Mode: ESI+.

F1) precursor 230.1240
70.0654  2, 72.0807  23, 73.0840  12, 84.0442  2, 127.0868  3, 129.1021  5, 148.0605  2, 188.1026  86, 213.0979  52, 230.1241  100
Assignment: Ion formula C8H16N5O3+; adduct and structure open. Retention 174 s.
Peak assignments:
- 72.0807 = C4H10N+
- 129.1021 = C6H13N2O+
- 188.1026 = C7H14N3O3+ (CH2N2 lost)
- 213.0979 = C8H13N4O3+ (NH3 lost)
- 230.1241 = C8H16N5O3+ precursor

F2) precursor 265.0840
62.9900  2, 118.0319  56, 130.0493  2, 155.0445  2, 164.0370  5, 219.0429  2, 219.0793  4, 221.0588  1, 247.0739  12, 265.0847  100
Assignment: C9H17N2O5S+; most likely C9H16N2O5S as [M+H]+. No structure assigned. Likely class: Carboxylic acids and derivatives. Retention 175 s.
Peak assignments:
- 118.0319 = C4H8NOS+
- 164.0370 = C5H10NO3S+
- 219.0793 = C8H15N2O3S+ (CH2O2 lost)
- 247.0739 = C9H15N2O4S+ (H2O lost)
- 265.0847 = C9H17N2O5S+ precursor

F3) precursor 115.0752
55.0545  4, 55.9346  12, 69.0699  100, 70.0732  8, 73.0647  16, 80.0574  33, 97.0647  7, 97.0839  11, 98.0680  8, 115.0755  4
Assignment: C6H11O2+; most likely C6H10O2 as [M+H]+. No structure assigned. Retention 178 s.
Peak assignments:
- 69.0699 = C5H9+ (CH2O2 lost)
- 73.0647 = C4H9O+ (C2H2O lost)
- 97.0647 = C6H9O+ (H2O lost)
- 115.0755 = C6H11O2+ precursor
Ranked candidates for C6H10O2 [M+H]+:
- Caprolactone, O=C1CCCCCO1: 26%
- 3-hexenoic acid, CCC=CCC(=O)O: 9%
- 5-Hexanolide, CC1CCCC(=O)O1: 4%
- 4-Methyl-2-pentenoic acid, CC(C)C=CC(=O)O: 4%
- none of these: 57%

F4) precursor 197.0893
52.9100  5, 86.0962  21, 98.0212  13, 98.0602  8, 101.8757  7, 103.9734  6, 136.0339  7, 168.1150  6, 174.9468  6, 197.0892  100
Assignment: C7H14N2NaO3+; most likely C7H14N2O3 as [M+Na]+. No structure assigned. This ion alone may not settle the call. Retention 179 s.
Peak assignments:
- 86.0962 = C5H12N+
- 98.0212 = C2H5NNaO2+ (C5H9NO lost)
- 98.0602 = C5H8NO+ (C2H6NNaO2 lost)
- 197.0892 = C7H14N2NaO3+ precursor

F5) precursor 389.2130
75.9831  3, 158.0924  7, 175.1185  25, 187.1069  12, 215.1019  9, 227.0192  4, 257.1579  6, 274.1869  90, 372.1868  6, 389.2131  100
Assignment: C15H29N6O6+; most likely C15H28N6O6 as [M+H]+. No structure assigned. Likely class: Polypeptides. Retention 184 s.
Peak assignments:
- 158.0924 = C6H12N3O2+
- 175.1185 = C6H15N4O2+
- 187.1069 = C8H15N2O3+
- 215.1019 = C9H15N2O4+
- 274.1869 = C11H24N5O3+
- 372.1868 = C15H26N5O6+ (NH3 lost)
- 389.2131 = C15H29N6O6+ precursor
Ranked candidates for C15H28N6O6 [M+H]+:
- aspartylvalylarginine, CC(C)C(NC(=O)C(N)CC(=O)O)C(=O)NC(CCCN=C(N)N)C(=O)O: 43%
- none of these: 57%

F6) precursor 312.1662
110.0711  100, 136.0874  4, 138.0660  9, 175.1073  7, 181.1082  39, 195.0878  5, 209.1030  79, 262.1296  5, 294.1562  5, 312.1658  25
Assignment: C13H22N5O4+; most likely C13H21N5O4 as [M+H]+. No structure assigned. Likely class: Polypeptides. Retention 185 s.
Peak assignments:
- 110.0711 = C5H8N3+
- 138.0660 = C6H8N3O+
- 175.1073 = C7H15N2O3+
- 181.1082 = C8H13N4O+
- 195.0878 = C8H11N4O2+
- 209.1030 = C9H13N4O2+
- 262.1296 = C12H16N5O2+ (CH6O2 lost)
- 294.1562 = C13H20N5O3+ (H2O lost)
- 312.1658 = C13H22N5O4+ precursor

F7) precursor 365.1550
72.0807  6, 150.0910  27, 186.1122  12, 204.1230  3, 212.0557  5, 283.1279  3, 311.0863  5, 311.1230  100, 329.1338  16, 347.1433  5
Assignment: C14H25N2O9+; most likely C14H24N2O9 as [M+H]+. No structure assigned. Likely class: Carboxylic acids and derivatives. Retention 190 s.
Peak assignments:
- 72.0807 = C4H10N+
- 150.0910 = C9H12NO+
- 186.1122 = C9H16NO3+
- 311.1230 = C14H19N2O6+ (3 H2O lost)
- 329.1338 = C14H21N2O7+ (2 H2O lost)
- 347.1433 = C14H23N2O8+ (H2O lost)

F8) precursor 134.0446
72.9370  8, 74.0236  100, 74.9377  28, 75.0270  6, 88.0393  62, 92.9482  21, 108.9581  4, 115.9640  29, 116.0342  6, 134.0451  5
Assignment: Best structure, with high confidence: Aspartic acid, NC(CC(=O)O)C(=O)O (C4H7NO4, [M+H]+). Likely class: Carboxylic acids and derivatives. Retention 192 s.
Peak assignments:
- 74.0236 = C2H4NO2+ (C2H4O2 lost)
- 88.0393 = C3H6NO2+ (CH2O2 lost)
- 116.0342 = C4H6NO3+ (H2O lost)
- 134.0451 = C4H8NO4+ precursor
Ranked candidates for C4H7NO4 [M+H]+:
- Aspartic acid, NC(CC(=O)O)C(=O)O: 92%
- none of these: 8%

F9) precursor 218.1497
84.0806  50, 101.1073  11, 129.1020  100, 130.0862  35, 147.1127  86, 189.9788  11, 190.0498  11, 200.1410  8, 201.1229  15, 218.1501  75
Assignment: Ion formula C9H20N3O3+; adduct and structure open. Retention 193 s.
Peak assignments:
- 84.0806 = C5H10N+
- 101.1073 = C5H13N2+
- 129.1020 = C6H13N2O+ (C3H7NO2 lost)
- 130.0862 = C6H12NO2+ (C3H8N2O lost)
- 147.1127 = C6H15N2O2+ (C3H5NO lost)
- 201.1229 = C9H17N2O3+ (NH3 lost)
- 218.1501 = C9H20N3O3+ precursor

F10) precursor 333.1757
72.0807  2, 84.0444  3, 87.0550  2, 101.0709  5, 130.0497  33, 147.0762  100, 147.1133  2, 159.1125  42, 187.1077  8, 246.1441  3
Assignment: C13H25N4O6+; most likely C13H24N4O6 as [M+H]+. No structure assigned. Likely class: Carboxylic acids and derivatives. Retention 194 s.
Peak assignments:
- 101.0709 = C4H9N2O+
- 130.0497 = C5H8NO3+
- 147.0762 = C5H11N2O3+
- 159.1125 = C7H15N2O2+
- 187.1077 = C8H15N2O3+
Ranked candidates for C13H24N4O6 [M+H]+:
- Ser-Val-Gln, CC(C)C(NC(=O)C(N)CO)C(=O)NC(CCC(N)=O)C(=O)O: 43%
- none of these: 57%

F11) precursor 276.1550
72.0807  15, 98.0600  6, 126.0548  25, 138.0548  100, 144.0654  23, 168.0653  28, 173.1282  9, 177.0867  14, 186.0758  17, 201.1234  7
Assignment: C11H22N3O5+; most likely C11H21N3O5 as [M+H]+. No structure assigned. Retention 197 s.
Peak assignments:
- 72.0807 = C4H10N+
- 98.0600 = C5H8NO+
- 126.0548 = C6H8NO2+
- 138.0548 = C7H8NO2+
- 144.0654 = C6H10NO3+
- 168.0653 = C8H10NO3+
- 173.1282 = C8H17N2O2+
- 177.0867 = C6H13N2O4+ (C5H9NO lost)
- 186.0758 = C8H12NO4+ (C3H10N2O lost)
- 201.1234 = C9H17N2O3+ (C2H5NO2 lost)

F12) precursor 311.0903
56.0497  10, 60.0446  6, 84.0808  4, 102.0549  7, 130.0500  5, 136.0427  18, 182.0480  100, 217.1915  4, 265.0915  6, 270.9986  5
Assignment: C10H19N2O7S+; most likely C10H18N2O7S as [M+H]+. No structure assigned. Likely class: Carboxylic acids and derivatives. Retention 202 s.
Peak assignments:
- 56.0497 = C3H6N+
- 60.0446 = C2H6NO+
- 84.0808 = C5H10N+
- 102.0549 = C4H8NO2+
- 130.0500 = C5H8NO3+
- 136.0427 = C4H10NO2S+
- 182.0480 = C5H12NO4S+
Ranked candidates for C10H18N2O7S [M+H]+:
- CS(=O)(=O)CCC(NC(=O)CCC(N)C(=O)O)C(=O)O (in silico): 6%
- CC(=O)NC(CO)C(=O)NC(CCS(C)(=O)=O)C(=O)O (in silico): 5%
- none of these: 89%

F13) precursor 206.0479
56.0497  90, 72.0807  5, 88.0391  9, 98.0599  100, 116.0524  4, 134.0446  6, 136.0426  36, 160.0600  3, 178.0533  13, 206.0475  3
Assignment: Ion formula C7H12NO4S+; adduct and structure open. Likely class: Carboxylic acids and derivatives. Retention 202 s.
Peak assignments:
- 56.0497 = C3H6N+
- 72.0807 = C4H10N+
- 88.0391 = C3H6NO2+
- 98.0599 = C5H8NO+
- 134.0446 = C4H8NO4+ (C3H4S lost)
- 136.0426 = C4H10NO2S+ (C3H2O2 lost)
- 178.0533 = C6H12NO3S+ (CO lost)
- 206.0475 = C7H12NO4S+ precursor

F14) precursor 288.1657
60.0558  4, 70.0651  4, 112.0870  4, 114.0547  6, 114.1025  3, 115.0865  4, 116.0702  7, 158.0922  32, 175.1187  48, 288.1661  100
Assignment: C11H22N5O4+; most likely C11H21N5O4 as [M+H]+. No structure assigned. Likely class: Carboxylic acids and derivatives. Retention 203 s.
Peak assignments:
- 70.0651 = C4H8N+
- 112.0870 = C5H10N3+
- 114.0547 = C5H8NO2+
- 114.1025 = C5H12N3+
- 115.0865 = C5H11N2O+
- 116.0702 = C5H10NO2+
- 158.0922 = C6H12N3O2+
- 175.1187 = C6H15N4O2+
- 288.1661 = C11H22N5O4+ precursor

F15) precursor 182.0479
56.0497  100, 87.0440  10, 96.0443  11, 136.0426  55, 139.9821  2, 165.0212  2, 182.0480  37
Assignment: Ion formula C5H12NO4S+; adduct and structure open. Likely class: Carboxylic acids and derivatives. Retention 204 s.
Peak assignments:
- 56.0497 = C3H6N+
- 87.0440 = C4H7O2+ (CH5NO2S lost)
- 96.0443 = C5H6NO+ (H6O3S lost)
- 136.0426 = C4H10NO2S+ (CH2O2 lost)
- 182.0480 = C5H12NO4S+ precursor

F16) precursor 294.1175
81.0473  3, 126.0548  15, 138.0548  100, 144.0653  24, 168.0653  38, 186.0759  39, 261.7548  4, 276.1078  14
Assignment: N-Acetylmuramic Acid, C11H19NO8, [M+H]+, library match (level 2). SMILES CC(=O)NC1C(O)OC(CO)C(O)C1OC(C)C(=O)O. Class: Organooxygen compounds. Retention 205 s.
Peak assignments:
- 126.0548 = C6H8NO2+
- 138.0548 = C7H8NO2+
- 144.0653 = C6H10NO3+
- 168.0653 = C8H10NO3+
- 186.0759 = C8H12NO4+
- 276.1078 = C11H18NO7+ (H2O lost)

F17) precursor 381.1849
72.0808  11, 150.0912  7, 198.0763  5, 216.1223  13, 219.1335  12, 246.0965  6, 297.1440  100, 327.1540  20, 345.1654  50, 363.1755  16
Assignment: C15H29N2O9+; most likely C15H28N2O9 as [M+H]+. No structure assigned. Likely class: Carboxylic acids and derivatives. Retention 205 s.
Peak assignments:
- 72.0808 = C4H10N+
- 150.0912 = C9H12NO+
- 198.0763 = C9H12NO4+
- 216.1223 = C10H18NO4+
- 219.1335 = C9H19N2O4+
- 246.0965 = C10H16NO6+
- 297.1440 = C14H21N2O5+ (CH8O4 lost)
- 327.1540 = C15H23N2O6+ (3 H2O lost)
- 345.1654 = C15H25N2O7+ (2 H2O lost)
- 363.1755 = C15H27N2O8+ (H2O lost)

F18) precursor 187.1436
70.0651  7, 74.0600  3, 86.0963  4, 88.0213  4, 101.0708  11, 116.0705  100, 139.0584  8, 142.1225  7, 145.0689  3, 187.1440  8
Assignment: C9H19N2O2+; most likely C9H18N2O2 as [M+H]+. No structure assigned. Retention 206 s.
Peak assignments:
- 70.0651 = C4H8N+
- 86.0963 = C5H12N+
- 101.0708 = C4H9N2O+ (C5H10O lost)
- 116.0705 = C5H10NO2+ (C4H9N lost)
- 142.1225 = C8H16NO+ (CH3NO lost)
- 187.1440 = C9H19N2O2+ precursor

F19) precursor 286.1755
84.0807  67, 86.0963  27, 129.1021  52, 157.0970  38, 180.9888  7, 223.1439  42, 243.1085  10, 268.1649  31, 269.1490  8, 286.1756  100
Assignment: Ion formula C13H24N3O4+; adduct and structure open. Likely class: Carboxylic acids and derivatives. Retention 208 s.
Peak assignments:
- 84.0807 = C5H10N+
- 86.0963 = C5H12N+
- 129.1021 = C6H13N2O+
- 157.0970 = C7H13N2O2+
- 223.1439 = C12H19N2O2+ (CH5NO2 lost)
- 268.1649 = C13H22N3O3+ (H2O lost)
- 269.1490 = C13H21N2O4+ (NH3 lost)
- 286.1756 = C13H24N3O4+ precursor

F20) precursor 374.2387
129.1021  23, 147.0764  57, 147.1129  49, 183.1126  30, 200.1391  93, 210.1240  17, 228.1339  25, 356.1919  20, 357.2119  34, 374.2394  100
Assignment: C16H32N5O5+; most likely C16H31N5O5 as [M+H]+. No structure assigned. Likely class: Polypeptides. Retention 211 s.
Peak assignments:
- 129.1021 = C6H13N2O+
- 147.0764 = C5H11N2O3+
- 147.1129 = C6H15N2O2+
- 183.1126 = C9H15N2O2+
- 200.1391 = C9H18N3O2+
- 210.1240 = C10H16N3O2+
- 228.1339 = C10H18N3O3+
- 357.2119 = C16H29N4O5+ (NH3 lost)
- 374.2394 = C16H32N5O5+ precursor
Ranked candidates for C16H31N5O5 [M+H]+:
- asparagylleucyllysine, CC(C)CC(NC(=O)C(N)CC(N)=O)C(=O)NC(CCCCN)C(=O)O: 6%
- asparagylisoleucyllysine, CCC(C)C(NC(=O)C(N)CC(N)=O)C(=O)NC(CCCCN)C(=O)O: 4%
- none of these: 90%

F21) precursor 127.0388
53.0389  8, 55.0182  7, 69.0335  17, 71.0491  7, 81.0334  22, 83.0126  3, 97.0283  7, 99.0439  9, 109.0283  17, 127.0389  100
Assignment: Level 3: related to the [M+H-H2O]+ ion of Monomethyl glutaric acid, COC(=O)CCCC(=O)O, with -H2 (-2.0157 Da). Ion formula C6H7O3+. The formula is firmer than the structure. Retention 216 s.
Peak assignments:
- 53.0389 = C4H5+ (C2H2O3 lost)
- 55.0182 = C3H3O+ (C3H4O2 lost)
- 69.0335 = C4H5O+ (C2H2O2 lost)
- 71.0491 = C4H7O+ (C2O2 lost)
- 81.0334 = C5H5O+ (CH2O2 lost)
- 83.0126 = C4H3O2+ (C2H4O lost)
- 97.0283 = C5H5O2+ (CH2O lost)
- 99.0439 = C5H7O2+ (CO lost)
- 109.0283 = C6H5O2+ (H2O lost)
- 127.0389 = C6H7O3+ precursor

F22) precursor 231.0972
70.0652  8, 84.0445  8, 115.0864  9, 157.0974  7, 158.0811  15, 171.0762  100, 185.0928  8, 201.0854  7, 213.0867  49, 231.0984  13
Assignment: Ion formula C9H15N2O5+; adduct and structure open. Retention 224 s.
Peak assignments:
- 70.0652 = C4H8N+
- 84.0445 = C4H6NO+
- 115.0864 = C5H11N2O+
- 157.0974 = C7H13N2O2+ (C2H2O3 lost)
- 158.0811 = C7H12NO3+ (C2H3NO2 lost)
- 171.0762 = C7H11N2O3+ (C2H4O2 lost)
- 185.0928 = C8H13N2O3+ (CH2O2 lost)
- 213.0867 = C9H13N2O4+ (H2O lost)
- 231.0984 = C9H15N2O5+ precursor

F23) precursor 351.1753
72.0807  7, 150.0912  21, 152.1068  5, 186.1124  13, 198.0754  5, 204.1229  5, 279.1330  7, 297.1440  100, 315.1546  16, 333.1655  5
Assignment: C14H27N2O8+; most likely C14H26N2O8 as [M+H]+. No structure assigned. Likely class: Carboxylic acids and derivatives. Retention 228 s.
Peak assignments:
- 72.0807 = C4H10N+
- 150.0912 = C9H12NO+
- 152.1068 = C9H14NO+
- 186.1124 = C9H16NO3+
- 204.1229 = C9H18NO4+
- 279.1330 = C14H19N2O4+ (H8O4 lost)
- 297.1440 = C14H21N2O5+ (3 H2O lost)
- 315.1546 = C14H23N2O6+ (2 H2O lost)
- 333.1655 = C14H25N2O7+ (H2O lost)

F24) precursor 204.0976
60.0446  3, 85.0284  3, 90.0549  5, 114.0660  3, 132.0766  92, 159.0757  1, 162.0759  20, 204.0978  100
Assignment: C7H14N3O4+; most likely C7H13N3O4 as [M+H]+. No structure assigned. Likely class: Carboxylic acids and derivatives. Retention 228 s.
Peak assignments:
- 90.0549 = C3H8NO2+
- 132.0766 = C4H10N3O2+ (C3H4O2 lost)
- 162.0759 = C6H12NO4+ (CH2N2 lost)
- 204.0978 = C7H14N3O4+ precursor
Ranked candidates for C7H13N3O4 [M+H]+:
- 2-[2-[carbamimidoyl(methyl)amino]acetyl]oxypropanoic acid, CC(OC(=O)CN(C)C(=N)N)C(=O)O: 45%
- [2-[carbamimidoyl(methyl)amino]acetyl] 2-hydroxypropanoate, CC(O)C(=O)OC(=O)CN(C)C(=N)N: 4%
- none of these: 51%

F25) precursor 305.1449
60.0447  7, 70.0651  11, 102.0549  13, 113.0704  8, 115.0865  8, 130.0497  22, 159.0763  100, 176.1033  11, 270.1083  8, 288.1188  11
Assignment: C11H21N4O6+; most likely C11H20N4O6 as [M+H]+. No structure assigned. Likely class: Carboxylic acids and derivatives. Retention 228 s.
Peak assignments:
- 60.0447 = C2H6NO+
- 70.0651 = C4H8N+
- 102.0549 = C4H8NO2+
- 113.0704 = C5H9N2O+
- 115.0865 = C5H11N2O+
- 130.0497 = C5H8NO3+
- 159.0763 = C6H11N2O3+
- 176.1033 = C6H14N3O3+
- 270.1083 = C11H16N3O5+ (H2O + NH3 lost)
- 288.1188 = C11H18N3O6+ (NH3 lost)
Ranked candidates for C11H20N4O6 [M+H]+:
- CC(=O)NC(CO)C(=O)NC(CCCNC(N)=O)C(=O)O (in silico): 15%
- gamma-glutamylcitrulline, NC(=O)NCCCC(NC(=O)CCC(N)C(=O)O)C(=O)O: 7%
- none of these: 78%

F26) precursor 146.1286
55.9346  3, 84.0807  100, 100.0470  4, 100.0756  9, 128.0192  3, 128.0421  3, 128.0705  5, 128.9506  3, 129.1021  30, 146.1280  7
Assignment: C6H16N3O+; most likely C6H15N3O as [M+H]+. No structure assigned. Likely class: Carboxylic acids and derivatives. Retention 233 s.
Peak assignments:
- 84.0807 = C5H10N+ (CH6N2O lost)
- 100.0756 = C5H10NO+ (CH6N2 lost)
- 129.1021 = C6H13N2O+ (NH3 lost)
- 146.1280 = C6H16N3O+ precursor
Ranked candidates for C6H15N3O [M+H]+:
- Lysinamide, NCCCCC(N)C(N)=O: 48%
- none of these: 52%

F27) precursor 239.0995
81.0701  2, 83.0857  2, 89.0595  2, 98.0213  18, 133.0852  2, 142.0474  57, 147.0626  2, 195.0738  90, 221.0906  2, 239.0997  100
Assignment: C9H16N2NaO4+; most likely C9H16N2O4 as [M+Na]+. No structure assigned. Likely class: Carboxylic acids and derivatives. Retention 233 s.
Peak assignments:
- 98.0213 = C2H5NNaO2+
- 142.0474 = C4H9NNaO3+ (C5H7NO lost)
- 195.0738 = C7H12N2NaO3+ (C2H4O lost)
- 239.0997 = C9H16N2NaO4+ precursor
Ranked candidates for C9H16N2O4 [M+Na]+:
- H-thr-pro-oh, CC(O)C(N)C(=O)N1CCCC1C(=O)O: 45%
- prolylthreonine, CC(O)C(NC(=O)C1CCCN1)C(=O)O: 7%
- none of these: 48%

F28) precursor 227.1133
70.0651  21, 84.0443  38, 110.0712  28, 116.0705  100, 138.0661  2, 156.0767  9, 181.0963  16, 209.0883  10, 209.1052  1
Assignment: C9H15N4O3+; most likely C9H14N4O3 as [M+H]+. No structure assigned. Retention 234 s.
Peak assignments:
- 70.0651 = C4H8N+
- 84.0443 = C4H6NO+
- 110.0712 = C5H8N3+
- 116.0705 = C5H10NO2+
- 156.0767 = C6H10N3O2+ (C3H5NO lost)
Ranked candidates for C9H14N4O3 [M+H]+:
- Alanylhistidine, CC(N)C(=O)NC(Cc1cnc[nH]1)C(=O)O: 27%
- Carnosine, NCCC(=O)NC(Cc1cnc[nH]1)C(=O)O: 3%
- none of these: 70%

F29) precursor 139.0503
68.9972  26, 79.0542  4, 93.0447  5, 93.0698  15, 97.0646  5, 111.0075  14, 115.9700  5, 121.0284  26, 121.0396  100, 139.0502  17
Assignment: C6H7N2O2+; most likely C6H6N2O2 as [M+H]+. No structure assigned. Retention 235 s.
Peak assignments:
- 68.9972 = C3HO2+ (C3H6N2 lost)
- 93.0447 = C5H5N2+ (CH2O2 lost)
- 121.0396 = C6H5N2O+ (H2O lost)
- 139.0502 = C6H7N2O2+ precursor
Ranked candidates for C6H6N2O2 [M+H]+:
- 2-aminonicotinic acid, Nc1ncccc1C(=O)O: 27%
- Urocanic acid, O=C(O)C=Cc1cnc[nH]1: 11%
- 2-methanimidoyl-1H-pyrrole-3-carboxylic acid, N=Cc1[nH]ccc1C(=O)O: 4%
- 1H-diazepine-5-carboxylic acid, O=C(O)C1=CC=NNC=C1: 3%
- none of these: 55%

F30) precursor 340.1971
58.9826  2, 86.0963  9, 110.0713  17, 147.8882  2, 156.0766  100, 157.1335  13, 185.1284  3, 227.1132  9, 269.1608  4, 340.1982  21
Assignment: C15H26N5O4+; most likely C15H25N5O4 as [M+H]+. No structure assigned. Likely class: Polypeptides. Retention 235 s.
Peak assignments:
- 86.0963 = C5H12N+
- 110.0713 = C5H8N3+
- 156.0766 = C6H10N3O2+
- 157.1335 = C8H17N2O+
- 227.1132 = C9H15N4O3+
- 340.1982 = C15H26N5O4+ precursor

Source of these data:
Sample origin: Homo sapiens
Preparation in this study: UHPLC-MS/MS on Vanquish with Q-Exactive Orbitrap, positive polarity, data-dependent MS2 with different intensity/exclusion settings (IE0, IE1, IE2); pooled reference materials.
Run details: material: vaginal fluid; method: LC-MS/MS positive, data-dependent MS2 setting IE2
Data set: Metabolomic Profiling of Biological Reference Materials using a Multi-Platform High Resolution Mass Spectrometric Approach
Keywords: Metabolomics, Biofluid
